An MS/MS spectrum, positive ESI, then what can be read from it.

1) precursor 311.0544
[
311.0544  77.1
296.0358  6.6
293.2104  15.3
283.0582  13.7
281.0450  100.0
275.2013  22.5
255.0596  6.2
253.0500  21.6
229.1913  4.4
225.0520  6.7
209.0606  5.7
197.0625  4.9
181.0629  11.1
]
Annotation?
C17H11O6+; most likely C17H10O6 as [M+H]+. No structure assigned. Likely class: Isoflavonoids. RT 18.1 min.
Structure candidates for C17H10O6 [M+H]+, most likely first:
0.24 Maxima isoflavone A, O=c1c(-c2ccc3c(c2)OCO3)coc2c3c(ccc12)OCO3
0.13 4-(6-oxo-[1,3]dioxolo[4,5-h]chromen-7-yl)benzoic acid, O=C(O)c1ccc(-c2coc3c4c(ccc3c2=O)OCO4)cc1
0.13 COc1ccc2c(c1)oc(=O)c1c2oc2ccc3c(c21)OCO3
0.50 other
Peak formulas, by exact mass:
209.0606 C14H9O2+
253.0500 C15H9O4+
281.0450 C16H9O5+
283.0582 C16H11O5+
311.0544 C17H11O6+ (precursor)

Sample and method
MS platform: TripleTOF 5600
Preparation in this study: Cell-free supernatant lyophilized, extracted with cold acetone, resuspended in water:acetonitrile 95:5. Phenyl-Hexyl nanoLC, TripleTOF 5600+ ESI positive, data-dependent acquisition.
Sample metadata: method: TripleTOF 5600+ positive, Phenyl-Hexyl nanoLC; treatment: 5.13 M NaCl; run type: medium control; material: culture medium
Study: Untargeted Metabolomics of cell-free extracts from Aspergillus sydowii grown under low- and high-salt conditions
Tags: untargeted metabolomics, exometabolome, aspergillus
